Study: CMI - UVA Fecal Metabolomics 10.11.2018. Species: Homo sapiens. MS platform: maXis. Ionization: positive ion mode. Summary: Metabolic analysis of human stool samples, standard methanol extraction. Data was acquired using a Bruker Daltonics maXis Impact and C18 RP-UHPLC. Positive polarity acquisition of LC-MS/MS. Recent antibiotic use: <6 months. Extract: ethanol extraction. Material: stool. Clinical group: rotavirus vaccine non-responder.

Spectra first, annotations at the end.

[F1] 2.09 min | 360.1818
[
[77.0381, 0.153] [C6H5+]
[83.0846, 0.067] [C6H11+]
[90.9479, 0.084]
[105.0345, 0.246]
[113.0704, 0.051]
[132.9657, 0.068]
[139.0724, 0.058]
[141.0701, 0.070] [C11H9+]
[149.0574, 0.060]
[163.0755, 1.000] [C10H11O2+ (loss of C10H15NO3)]
[164.0769, 0.051]
[176.9400, 0.079]
[230.0539, 0.042]
[235.0506, 0.049]
[264.9594, 0.068]
[264.9951, 0.061]
[267.1387, 0.042] [C18H19O2+ (loss of C2H7NO3)]
[270.0519, 0.049]
[273.0000, 0.039]
[277.0008, 0.061]
[281.0039, 0.082]
[289.0559, 0.067]
[307.0426, 0.060]
[316.1597, 0.030]
[329.2009, 0.030]
[335.0579, 0.040]
]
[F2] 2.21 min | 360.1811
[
[77.0365, 0.088]
[85.0245, 0.069]
[105.0328, 0.613] [C7H5O+]
[107.0307, 0.073]
[116.0874, 0.051]
[124.0011, 0.071]
[128.0163, 0.088]
[132.0005, 0.047]
[149.0141, 0.056]
[153.0473, 0.053]
[160.9452, 0.047]
[163.0327, 0.045]
[163.0752, 1.000] [C10H11O2+ (loss of C10H15NO3)]
[164.0827, 0.064]
[205.0496, 0.066] [C11H9O4+ (loss of C9H17NO)]
[206.0137, 0.077]
[206.8880, 0.049]
[221.0092, 0.064]
[244.9907, 0.045]
[272.1452, 0.062]
[273.0724, 0.051]
[285.0734, 0.064]
[288.0410, 0.107]
[288.9232, 0.094]
[302.8174, 0.058]
[303.0298, 0.043]
[303.9207, 0.049]
[323.1575, 0.045]
]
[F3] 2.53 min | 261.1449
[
[84.0441, 0.570] [C4H6NO+ (loss of C7H15NO4)]
[85.0458, 0.026]
[86.0956, 1.000] [C5H12N+ (loss of C6H9NO5)]
[87.0978, 0.061]
[91.0533, 0.024]
[102.0534, 0.030]
[117.0554, 0.022]
[120.0841, 0.025]
[126.0542, 0.028]
[130.0493, 0.162] [C5H8NO3+ (loss of C6H13NO2)]
[132.1022, 0.806] [C6H14NO2+ (loss of C5H7NO3)]
[133.1045, 0.083]
[145.0767, 0.054]
[152.1085, 0.032]
[155.0721, 0.022]
[156.0799, 0.025]
[169.0745, 0.024]
[170.1144, 0.036]
[184.0737, 0.029]
[198.1129, 0.277] [C10H16NO3+ (loss of CH5NO2)]
[199.1234, 0.031]
[200.9669, 0.025]
[202.0878, 0.024]
[213.1300, 0.021]
[214.1371, 0.028]
[244.1187, 0.228] [C11H18NO5+ (loss of NH3)]
[245.1204, 0.031]
[261.1440, 0.282] [precursor]
]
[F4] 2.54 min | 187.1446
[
[84.9606, 0.031]
[86.0957, 0.486] [C5H12N+ (loss of C4H7NO2)]
[114.0528, 0.035]
[128.1070, 0.538] [C7H14NO+ (*CCCCCNC(C)=O)]
[129.1083, 0.042]
[145.1338, 1.000] [C7H17N2O+ (loss of C2H2O)]
[146.0593, 0.056]
[146.1369, 0.064]
[169.1342, 0.044] [C9H17N2O+ (loss of H2O)]
[170.0632, 0.030]
[187.1442, 0.898] [precursor]
]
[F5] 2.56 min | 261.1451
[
[84.0436, 0.518] [C4H6NO+ (loss of C7H15NO4)]
[86.0956, 1.000] [C5H12N+ (loss of C6H9NO5)]
[87.0979, 0.059]
[130.0509, 0.230]
[131.0540, 0.050]
[132.1021, 0.798] [C6H14NO2+ (loss of C5H7NO3)]
[133.1049, 0.060]
[142.0496, 0.061] [C6H8NO3+ (loss of C5H13NO2)]
[152.1080, 0.042]
[169.0822, 0.026] [C4H13N2O5+ (loss of C7H8)]
[171.0884, 0.022]
[198.1117, 0.166] [C10H16NO3+ (loss of CH5NO2)]
[215.1404, 0.038]
[244.1197, 0.221]
[261.1433, 0.253] [precursor]
]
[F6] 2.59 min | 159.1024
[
[81.0697, 0.035]
[84.0455, 0.022]
[84.0819, 0.062]
[91.0551, 0.021]
[95.0859, 0.102] [C7H11+ (loss of CH2O2 + H2O)]
[97.0406, 0.020]
[97.0647, 0.763] [C6H9O+ (loss of C2H6O2)]
[98.0694, 0.029]
[99.0812, 0.038]
[113.0960, 0.024]
[123.0799, 0.106] [C8H11O+ (loss of 2 H2O)]
[131.0537, 0.021]
[141.0909, 1.000] [C8H13O2+ (loss of H2O)]
[142.0921, 0.101]
[144.0825, 0.035]
[159.0987, 0.056]
]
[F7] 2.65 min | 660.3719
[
[116.0712, 0.074] [C5H10NO2+]
[123.0415, 0.047]
[126.0546, 0.063] [C6H8NO2+]
[127.0856, 0.417] [C6H11N2O+]
[139.0416, 0.088]
[155.0808, 0.539] [C7H11N2O2+]
[156.0834, 0.037]
[167.1178, 0.044] [C9H15N2O+]
[169.1313, 0.071]
[181.1342, 0.048] [C10H17N2O+]
[195.1135, 0.130]
[209.1317, 0.053] [C16H17+]
[213.1246, 0.530]
[214.1248, 0.045]
[224.1412, 0.036]
[252.1357, 0.180]
[266.1852, 0.105] [C14H24N3O2+]
[291.0893, 0.080] [C18H13NO3+•]
[294.1810, 0.160] [C15H24N3O3+]
[349.1896, 0.087] [C22H25N2O2+]
[420.2618, 0.097]
[448.2562, 0.687]
[449.2537, 0.146]
[450.2579, 0.040]
[506.2964, 0.137] [C25H40N5O6+ (loss of C7H10N2O2)]
[507.2996, 0.047]
[545.3096, 0.100]
[660.3708, 1.000] [precursor]
]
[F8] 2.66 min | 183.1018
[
[79.0524, 0.074]
[81.0694, 0.104] [C6H9+ (loss of C4H6O3)]
[85.0654, 0.074] [C5H9O+ (loss of C5H6O2)]
[93.0696, 0.136] [C7H9+ (loss of C3H6O3)]
[95.0457, 0.059]
[97.0638, 0.310] [C6H9O+ (loss of C4H6O2)]
[97.9671, 0.061]
[99.0430, 0.169] [C5H7O2+ (loss of C5H8O)]
[107.0851, 0.140] [C8H11+ (loss of C2H4O3)]
[109.1015, 0.083] [C8H13+ (loss of C2H2O3)]
[110.0365, 0.067]
[111.0432, 0.064] [C6H7O2+ (loss of C4H8O)]
[119.0857, 0.116] [C9H11+ (loss of CH2O2 + H2O)]
[123.0453, 0.073]
[123.0806, 0.346] [C8H11O+ (loss of C2H4O2)]
[125.0592, 0.919] [C7H9O2+ (loss of C3H6O)]
[137.0634, 0.063]
[137.0968, 0.239] [C9H13O+ (loss of CH2O2)]
[139.0392, 0.184] [C7H7O3+ (loss of C3H8)]
[141.0515, 0.078]
[141.0915, 0.082] [C8H13O2+ (loss of C2H2O)]
[153.0540, 0.326] [C8H9O3+ (loss of C2H6)]
[154.0617, 0.143] [C8H10O3+•]
[155.1063, 0.234] [C9H15O2+ (loss of CO)]
[159.9709, 0.105]
[165.0912, 0.816] [C10H13O2+ (loss of H2O)]
[170.0595, 0.081]
[183.1016, 1.000] [precursor]
]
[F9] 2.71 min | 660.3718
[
[116.0710, 0.105] [C5H10NO2+]
[126.0543, 0.043] [C6H8NO2+]
[127.0866, 0.592] [C6H11N2O+]
[155.0807, 0.259] [C7H11N2O2+]
[156.0847, 0.052]
[167.1221, 0.045]
[169.1338, 0.065] [C9H17N2O+]
[177.1000, 0.046]
[181.0526, 0.040]
[181.1313, 0.082] [C8H15N5+•]
[195.1131, 0.108] [C10H15N2O2+]
[213.1231, 0.541] [C10H17N2O3+]
[214.1257, 0.101]
[252.1351, 0.237] [C14H20O4+•]
[266.1842, 0.083]
[294.1823, 0.100]
[349.1869, 0.256] [C17H25N4O4+]
[350.1936, 0.042] [C15H24N7O3+]
[351.2047, 0.050]
[420.2607, 0.098] [C21H34N5O4+]
[421.2734, 0.047]
[448.2555, 0.801] [C22H34N5O5+]
[449.2623, 0.216]
[467.1896, 0.051] [C19H27N6O8+ (loss of C13H23N)]
[506.2971, 0.144] [C25H40N5O6+ (loss of C7H10N2O2)]
[507.2961, 0.070]
[545.3074, 0.075] [C27H41N6O6+ (loss of C5H9NO2)]
[660.3719, 1.000] [precursor]
]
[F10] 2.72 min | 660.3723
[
[98.0604, 0.051] [C5H8NO+]
[116.0699, 0.177] [C5H10NO2+]
[126.0554, 0.173] [C6H8NO2+]
[127.0862, 0.560] [C6H11N2O+]
[138.0547, 0.048] [C7H8NO2+]
[155.0814, 0.658] [C7H11N2O2+]
[156.0859, 0.109]
[159.0859, 0.064]
[167.1194, 0.054]
[169.1306, 0.077]
[181.1335, 0.113] [C10H17N2O+]
[195.1114, 0.175] [C8H13N5O+•]
[197.1216, 0.038]
[213.1234, 0.588] [C10H17N2O3+]
[224.1341, 0.046] [C6H18N5O4+]
[252.1359, 0.198]
[265.1848, 0.039]
[266.1861, 0.152] [C14H24N3O2+]
[267.1884, 0.041]
[294.1810, 0.097] [C15H24N3O3+]
[309.1943, 0.039]
[349.1841, 0.072]
[420.2550, 0.198] [C16H34N7O6+]
[448.2597, 0.646] [C27H34N3O3+]
[449.2562, 0.190]
[506.2974, 0.168] [C25H40N5O6+ (loss of C7H10N2O2)]
[545.3088, 0.044]
[660.3718, 1.000] [precursor]
]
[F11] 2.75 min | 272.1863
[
[84.0806, 0.110] [C5H10N+ (loss of C9H16O4)]
[86.0599, 0.187] [C4H8NO+ (loss of C10H18O3)]
[86.0949, 0.151]
[87.0438, 0.119] [C4H7O2+ (loss of C10H19NO2)]
[91.0529, 0.078]
[93.0662, 0.096]
[95.0854, 0.421] [C7H11+ (loss of C7H15NO4)]
[96.0904, 0.085]
[97.0643, 0.067] [C6H9O+ (loss of C8H17NO3)]
[98.9744, 0.083]
[105.0335, 0.084] [C7H5O+ (loss of C7H21NO3)]
[107.0845, 0.074] [C8H11+ (loss of C6H15NO4)]
[112.0746, 0.157] [C6H10NO+ (loss of C8H16O3)]
[114.0540, 0.588] [C5H8NO2+ (loss of C9H18O2)]
[129.0708, 0.105]
[130.0867, 0.200] [C6H12NO2+ (loss of C8H14O2)]
[134.0935, 0.096]
[142.0504, 0.378] [C6H8NO3+ (loss of C8H18O)]
[155.1074, 0.203] [C9H15O2+ (loss of C5H11NO2)]
[160.0616, 0.550]
[206.1678, 0.073]
[208.1703, 0.112] [C13H22NO+ (loss of CH2O2 + H2O)]
[226.1797, 1.000] [C13H24NO2+ (loss of CH2O2)]
[227.1762, 0.085]
[228.1883, 0.082]
[238.1847, 0.083]
[254.1750, 0.089] [C14H24NO3+ (loss of H2O)]
[272.1861, 0.803] [precursor]
]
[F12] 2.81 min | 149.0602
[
[77.0381, 0.167] [C6H5+ (loss of C3H4O2)]
[79.0543, 0.055] [C6H7+ (loss of C3H2O2)]
[80.0544, 0.034]
[84.0137, 0.053]
[89.0135, 0.035]
[93.0703, 0.015]
[94.0663, 0.031]
[103.0545, 0.125] [C8H7+ (loss of CH2O2)]
[104.0581, 0.020]
[105.0330, 0.560] [C7H5O+ (loss of C2H4O)]
[105.0702, 0.030] [C8H9+ (loss of CO2)]
[106.0388, 0.040]
[106.0736, 0.028]
[107.0488, 0.079] [C7H7O+ (loss of C2H2O)]
[107.0868, 0.025]
[124.9686, 0.020]
[125.0337, 0.036]
[128.9884, 0.021]
[130.0248, 0.030]
[130.9695, 0.018]
[131.0495, 0.097] [C9H7O+ (loss of H2O)]
[131.0807, 0.025]
[131.1074, 0.031]
[131.9896, 0.027]
[133.0944, 0.035]
[143.0002, 0.031]
[149.0601, 1.000] [precursor]
]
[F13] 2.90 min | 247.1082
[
[115.0529, 0.128]
[117.0564, 0.071]
[118.0658, 0.231] [C8H8N+ (*c1c[nH]c2ccccc12)]
[119.0656, 0.054]
[121.0660, 0.051]
[124.0870, 0.096]
[126.0962, 0.046]
[130.0646, 0.452] [C9H8N+ indolylmethyl (quinolinium)]
[132.0803, 0.241] [C9H10N+ (*Cc1c[nH]c2ccccc12)]
[133.0851, 0.115]
[142.0644, 0.186] [C10H8N+ (loss of C3H7NO3)]
[143.0743, 0.124]
[144.0811, 0.051] [C10H10N+ (loss of C3H5NO3)]
[146.0596, 0.436] [C9H8NO+ (loss of C4H7NO2)]
[159.0916, 1.000] [C10H11N2+ tryptophan immonium]
[160.0746, 0.059] [C10H10NO+ (loss of C3H5NO2)]
[160.0964, 0.123]
[170.0586, 0.123]
[187.0858, 0.148] [C11H11N2O+ (loss of C2H4O2)]
[188.0709, 0.792] [C11H10NO2+ (*C(Cc1c[nH]c2ccccc12)C(=O)O)]
[195.0602, 0.046]
[200.1074, 0.047]
[201.1016, 0.959] [C12H13N2O+ (loss of CH2O2)]
[202.1073, 0.094]
[205.0959, 0.191] [C11H13N2O2+ (loss of C2H2O)]
[227.1346, 0.053]
[229.0989, 0.120]
[247.1094, 0.063] [precursor]
]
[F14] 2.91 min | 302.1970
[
[86.0228, 0.310] [C3H4NO2+]
[86.0947, 0.082]
[88.0398, 0.057] [C3H6NO2+]
[96.0804, 0.127] [C6H10N+]
[97.0643, 0.053] [C6H9O+]
[104.0345, 0.053] [C3H6NO3+ (loss of C12H22O2)]
[112.1086, 0.051]
[127.1133, 0.061]
[132.0298, 1.000] [C4H6NO4+ (loss of C11H22O)]
[135.0810, 0.061] [C9H11O+ (loss of C6H17NO4)]
[142.0865, 0.249] [C7H12NO2+ (loss of C8H16O3)]
[143.0898, 0.069]
[156.1035, 0.052]
[160.0977, 0.060]
[168.0837, 0.053]
[172.0594, 0.064] [C7H10NO4+ (loss of C8H18O)]
[174.1106, 0.064]
[188.0921, 0.642] [C8H14NO4+ (loss of C7H14O)]
[189.0962, 0.050]
[198.0724, 0.072]
[255.1146, 0.088]
[256.1103, 0.098]
[256.1903, 0.401] [C14H26NO3+ (loss of CH2O2)]
[258.2050, 0.071] [C14H28NO3+ (loss of CO2)]
[268.1931, 0.059]
[283.1062, 0.062]
[286.1907, 0.054]
[302.2008, 0.122]
]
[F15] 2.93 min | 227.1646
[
[85.0643, 0.100] [C5H9O+ (loss of C8H14O2)]
[93.0696, 0.159] [C7H9+ (loss of C6H14O3)]
[95.0851, 0.076] [C7H11+ (loss of C6H12O3)]
[97.0650, 0.136] [C6H9O+ (loss of C7H14O2)]
[99.0439, 0.203] [C5H7O2+ (loss of C8H16O)]
[99.0799, 0.161] [C6H11O+ (loss of C7H12O2)]
[107.0845, 0.362] [C8H11+ (loss of C5H12O3)]
[109.1014, 0.902] [C8H13+ (loss of C5H10O3)]
[110.1044, 0.168]
[119.0842, 0.105]
[123.0798, 0.358] [C8H11O+ (loss of C5H12O2)]
[124.0816, 0.080]
[125.0959, 0.177] [C8H13O+ (loss of C5H10O2)]
[127.0765, 0.191]
[127.1114, 0.838] [C8H15O+ (loss of C5H8O2)]
[128.1146, 0.123]
[133.1020, 0.205] [C10H13+ (loss of C3H10O3)]
[135.0825, 0.092]
[149.0964, 0.079] [C10H13O+ (loss of C3H10O2)]
[149.1332, 0.220] [C11H17+ (loss of C2H6O3)]
[151.1120, 0.604] [C10H15O+ (loss of C3H8O2)]
[153.0897, 0.105]
[167.1407, 0.137]
[169.1229, 0.159] [C10H17O2+ (loss of C3H6O)]
[173.1351, 0.148]
[191.1456, 0.189]
[209.1538, 1.000] [C13H21O2+ (loss of H2O)]
[227.1642, 0.107] [precursor]
]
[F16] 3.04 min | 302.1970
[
[86.0214, 0.197]
[95.0509, 0.057]
[96.0797, 0.124] [C6H10N+]
[99.0792, 0.099]
[101.0610, 0.084]
[105.0332, 0.122] [C7H5O+ (loss of C8H23NO4)]
[107.0496, 0.063] [C7H7O+ (loss of C8H21NO4)]
[108.0895, 0.061]
[112.1109, 0.262] [C7H14N+ (loss of C8H14O5)]
[119.0849, 0.090] [C9H11+ (loss of C6H17NO5)]
[132.0285, 0.859] [C4H6NO4+ (loss of C11H22O)]
[134.0589, 0.084] [C8H8NO+ (loss of C7H20O4)]
[135.0843, 0.077]
[137.0599, 0.111] [C8H9O2+ (loss of C7H19NO3)]
[142.0867, 0.487] [C7H12NO2+ (loss of C8H16O3)]
[145.1029, 0.077]
[155.1068, 0.166] [C9H15O2+ (loss of C6H13NO3)]
[158.1176, 0.062] [C8H16NO2+ (loss of C7H12O3)]
[160.0967, 0.100] [C7H14NO3+ (loss of C8H14O2)]
[162.8233, 0.067]
[166.0737, 0.066]
[170.0814, 0.099] [C8H12NO3+ (loss of C7H16O2)]
[171.1024, 0.082]
[188.0918, 1.000] [C8H14NO4+ (loss of C7H14O)]
[189.0907, 0.096] [C12H13O2+ (loss of C3H15NO3)]
[227.1271, 0.102] [C12H19O4+ (loss of C3H9NO)]
[256.1931, 0.688]
[258.1953, 0.081]
]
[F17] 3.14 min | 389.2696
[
[81.0685, 0.132]
[93.0708, 0.115]
[95.0853, 0.090] [C7H11+]
[121.0653, 0.099] [C8H9O+]
[121.1014, 0.089] [C9H13+]
[131.0840, 0.146]
[133.1000, 0.138] [C10H13+]
[143.0855, 0.080] [C11H11+]
[145.1003, 0.182] [C11H13+]
[155.0893, 0.128]
[157.1009, 0.206] [C12H13+]
[159.1187, 0.089]
[171.1167, 0.196] [C13H15+]
[173.1326, 0.112] [C13H17+]
[183.1152, 0.212]
[185.1362, 0.087]
[187.1473, 0.085] [C14H19+]
[197.1326, 0.132] [C15H17+ (loss of C9H20O4)]
[198.1402, 0.079]
[199.1506, 0.116]
[211.1484, 0.118] [C16H19+ (loss of C8H18O4)]
[317.2296, 0.101]
[335.2383, 0.152]
[353.2478, 1.000] [C24H33O2+ (loss of 2 H2O)]
[354.2506, 0.259]
[371.2583, 0.984] [C24H35O3+ (loss of H2O)]
[372.2635, 0.223]
[389.2684, 0.156] [precursor]
]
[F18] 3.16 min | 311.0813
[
[92.0489, 0.108] [C6H6N+]
[93.0547, 0.015]
[108.0442, 0.135] [C6H6NO+]
[110.0621, 0.008]
[125.0591, 0.009] [C7H9O2+ (loss of C5H6N4O2S)]
[127.0500, 0.015] [C5H7N2O2+ (loss of C7H8N2O2S)]
[141.0525, 0.023]
[145.0651, 0.012]
[149.0582, 0.010]
[154.0617, 0.056] [C6H8N3O2+ (loss of C6H7NO2S)]
[155.0679, 0.022]
[156.0112, 0.244] [C6H6NO2S+ (loss of C6H9N3O2)]
[156.0772, 0.383] [C6H10N3O2+ (loss of C6H5NO2S)]
[157.0135, 0.017]
[157.0797, 0.037]
[158.0072, 0.011]
[173.0579, 0.038] [C9H7N3O+•]
[218.0240, 0.074]
[230.0800, 0.010]
[236.0370, 0.018]
[245.1047, 0.080]
[291.2096, 0.009]
[309.1678, 0.069]
[309.2218, 0.014]
[311.0813, 1.000] [precursor]
]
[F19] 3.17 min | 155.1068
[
[79.0549, 0.031]
[81.0328, 0.037]
[81.0678, 0.027]
[83.0480, 0.022]
[85.0273, 0.240]
[85.0614, 0.028]
[93.0687, 0.162] [C7H9+ (loss of C2H6O2)]
[95.0490, 0.084] [C6H7O+ (loss of C3H8O)]
[95.0851, 1.000] [C7H11+ (loss of C2H4O2)]
[96.0877, 0.061]
[99.0446, 0.101] [C5H7O2+ (loss of C4H8)]
[99.0788, 0.115]
[101.0589, 0.082] [C5H9O2+ (loss of C4H6)]
[109.1011, 0.572] [C8H13+ (loss of CH2O2)]
[110.1053, 0.045]
[113.0591, 0.098] [C6H9O2+ (loss of C3H6)]
[113.9626, 0.038]
[119.0860, 0.206] [C9H11+ (loss of 2 H2O)]
[120.0876, 0.024]
[127.1119, 0.109] [C8H15O+ (loss of CO)]
[131.0532, 0.028]
[131.9723, 0.029]
[137.0957, 0.375] [C9H13O+ (loss of H2O)]
[155.1066, 0.720] [precursor]
]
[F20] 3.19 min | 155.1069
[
[81.0330, 0.102] [C5H5O+ (loss of C4H10O)]
[81.0673, 0.024]
[83.0495, 0.024]
[83.0826, 0.035]
[85.0277, 0.255] [C4H5O2+ (loss of C5H10)]
[86.0307, 0.037]
[93.0689, 0.155] [C7H9+ (loss of C2H6O2)]
[95.0487, 0.029]
[95.0849, 1.000] [C7H11+ (loss of C2H4O2)]
[96.0877, 0.082]
[97.9912, 0.021]
[99.0423, 0.081]
[99.0793, 0.229]
[101.0591, 0.058] [C5H9O2+ (loss of C4H6)]
[105.0345, 0.052]
[109.1011, 0.727] [C8H13+ (loss of CH2O2)]
[110.1047, 0.030]
[113.0583, 0.135]
[113.9647, 0.057]
[119.0855, 0.184] [C9H11+ (loss of 2 H2O)]
[127.1112, 0.156] [C8H15O+ (loss of CO)]
[131.9684, 0.033]
[137.0958, 0.377] [C9H13O+ (loss of H2O)]
[155.1070, 0.797] [precursor]
]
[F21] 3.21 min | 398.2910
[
[81.0693, 0.029] [C6H9+]
[85.0283, 0.186] [C4H5O2+]
[95.0857, 0.087] [C7H11+]
[96.0875, 0.023]
[97.0995, 0.014]
[99.0810, 0.018] [C6H11O+]
[105.0339, 0.014] [C7H5O+]
[107.0860, 0.065] [C8H11+]
[109.1007, 0.058] [C8H13+]
[119.0872, 0.033]
[121.1002, 0.059] [C9H13+]
[123.1159, 0.031] [C9H15+]
[135.1150, 0.021]
[144.1002, 0.016]
[145.0991, 0.015]
[149.1330, 0.023] [C11H17+]
[159.1170, 0.015] [C12H15+]
[194.1189, 0.021]
[201.1619, 0.038]
[238.1904, 0.018]
[253.1436, 0.024] [C14H21O4+ (loss of C8H19NO)]
[283.0853, 0.018]
[321.2087, 0.081]
[380.2815, 0.145]
[381.2835, 0.053]
[396.2127, 0.024]
[396.2802, 0.020]
[398.2908, 1.000] [precursor]
]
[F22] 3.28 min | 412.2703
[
[83.0862, 0.065] [C6H11+]
[85.0281, 0.131] [C4H5O2+]
[99.0456, 0.111]
[119.0831, 0.081]
[121.0648, 0.081] [C8H9O+]
[125.0959, 0.068] [C8H13O+]
[128.0691, 0.065]
[135.0796, 0.059] [C9H11O+]
[143.0852, 0.103] [C11H11+]
[144.1023, 0.077] [C7H14NO2+]
[145.0684, 0.057]
[146.0609, 0.071]
[149.0662, 0.065]
[149.0956, 0.095] [C10H13O+]
[156.0773, 0.057]
[165.0713, 0.059]
[165.0899, 0.071] [C10H13O2+]
[165.1341, 0.104]
[168.0791, 0.057]
[196.1034, 0.059]
[207.1361, 0.077]
[233.1551, 0.084]
[245.1519, 0.091]
[304.1998, 0.061]
[307.1778, 0.061] [C17H25NO4+•]
[410.2237, 0.143]
[410.2660, 0.160]
[412.2717, 1.000] [precursor]
]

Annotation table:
F1 (360.1818): Ion formula C20H26NO5+; adduct and structure open. Likely class: Benzene and substituted derivatives.
F2 (360.1811): Ion formula C20H26NO5+; adduct and structure open.
F3 (261.1449): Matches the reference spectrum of gamma-Glutamylleucine. Formula C11H20N2O5, ion [M+H]+, structure CC(C)CC(NC(=O)CCC(N)C(=O)O)C(=O)O. Stereochemistry is not determined. Class: Organic acids and derivatives / Carboxylic acids and derivatives.
F4 (187.1446): [M+H]+ of C9H18N2O2: N-(5-acetamidopentyl)acetamide, CC(=O)NCCCCCNC(C)=O. Likely class: Carboxylic acids and derivatives.
Ranked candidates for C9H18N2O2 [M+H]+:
N-(5-acetamidopentyl)acetamide, CC(=O)NCCCCCNC(C)=O 99%
not listed 1%
F5 (261.1451): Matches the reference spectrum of gamma-Glutamylleucine. Formula C11H20N2O5, ion [M+H]+, structure CC(C)CC(NC(=O)CCC(N)C(=O)O)C(=O)O. Isomers are not excluded. (Carboxylic acids and derivatives)
F6 (159.1024): C8H15O3+; most likely C8H14O3 as [M+H]+. No structure assigned.
Ranked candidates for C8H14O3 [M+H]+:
7-keto-n-caprylic acid, CC(=O)CCCCCC(=O)O 10%
not listed 90%
F7 (660.3719): C32H50N7O8+; most likely C32H49N7O8 as [M+H]+. No structure assigned. Likely class: Polypeptides.
Ranked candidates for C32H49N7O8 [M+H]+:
CC(C)C(NC(=O)C1CCCN1C(=O)C1CCCN1C(=O)C1CCCN1C(=O)CN)C(=O)N1CCCC1C(=O)N1CCCC1C(=O)O (in silico) 15%
not listed 85%
F8 (183.1018): C10H15O3+; most likely C10H14O3 as [M+H]+. No structure assigned.
F9 (660.3718): C32H50N7O8+; most likely C32H49N7O8 as [M+H]+. No structure assigned. Likely class: Polypeptides.
Ranked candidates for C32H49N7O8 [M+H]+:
CC(C)C(NC(=O)C1CCCN1C(=O)C1CCCN1C(=O)C1CCCN1C(=O)CN)C(=O)N1CCCC1C(=O)N1CCCC1C(=O)O (in silico) 15%
not listed 85%
F10 (660.3723): C32H50N7O8+; most likely C32H49N7O8 as [M+H]+. No structure assigned. Likely class: Polypeptides.
Ranked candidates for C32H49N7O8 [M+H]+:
CC(C)C(NC(=O)C1CCCN1C(=O)C1CCCN1C(=O)C1CCCN1C(=O)CN)C(=O)N1CCCC1C(=O)N1CCCC1C(=O)O (in silico) 15%
not listed 85%
F11 (272.1863): Ion formula C14H26NO4+; adduct and structure open.
F12 (149.0602): C9H9O2+; most likely C9H8O2 as [M+H]+. No structure assigned.
Ranked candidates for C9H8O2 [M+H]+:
Cinnamic acid, O=C(O)C=Cc1ccccc1 36%
3-Isochromanone, O=C1Cc2ccccc2CO1 4%
Vinyl benzoate, C=COC(=O)c1ccccc1 3%
not listed 57%
F13 (247.1082): Level 2: N-Acetyltryptophan | C13H14N2O3 | [M+H]+ | CC(=O)NC(Cc1c[nH]c2ccccc12)C(=O)O. (Organic acids and derivatives > Carboxylic acids and derivatives)
F14 (302.1970): C15H28NO5+; most likely C15H27NO5 as [M+H]+. No structure assigned. Likely class: Carboxylic acids and derivatives.
F15 (227.1646): C13H23O3+; most likely C13H22O3 as [M+H]+. No structure assigned.
Ranked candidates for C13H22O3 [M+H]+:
6,6-dimethyl-2,5,10-undecanetrione, CC(=O)CCCC(C)(C)C(=O)CCC(C)=O 19%
not listed 81%
F16 (302.1970): C15H28NO5+; most likely C15H27NO5 as [M+H]+. No structure assigned. Likely class: Carboxylic acids and derivatives.
F17 (389.2696): Ion formula C24H37O4+; adduct and structure open. Likely class: Steroids and steroid derivatives.
Ranked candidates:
3beta-Hydroxy-11-oxo-5beta-chol-8-en-24-oic Acid, CC(CCC(=O)O)C1CCC2C3=C(C(=O)CC21C)C1(C)CCC(O)CC1CC3 as [M+H]+ 4%
3,12-Diketocholanic acid, CC(CCC(=O)O)C1CCC2C3CCC4CC(=O)CCC4(C)C3CC(=O)C12C as [M+H]+ 4%
3beta,7alpha,12alpha-Trihydroxychol-5-en-24-oic Acid, CC(CCC(=O)O)C1CCC2C3C(O)C=C4CC(O)CCC4(C)C3CC(O)C12C as [M+H-H2O]+ 3%
not listed 89%
F18 (311.0813): Putatively Sulfadimethoxine (C12H14N4O4S, [M+H]+): COc1cc(NS(=O)(=O)c2ccc(N)cc2)nc(OC)n1 The spectrum does not separate it from Sulfadoxine (COc1ncnc(NS(=O)(=O)c2ccc(N)cc2)c1OC). Belongs to Benzene and substituted derivatives.
F19 (155.1068): Ion formula C9H15O2+; adduct and structure open.
F20 (155.1069): Ion formula C9H15O2+; adduct and structure open.
F21 (398.2910): Ion formula C22H40NO5+; adduct and structure open.
F22 (412.2703): Level 3: CAR 15:3;O2 | C22H37NO6 | [M+H]+.
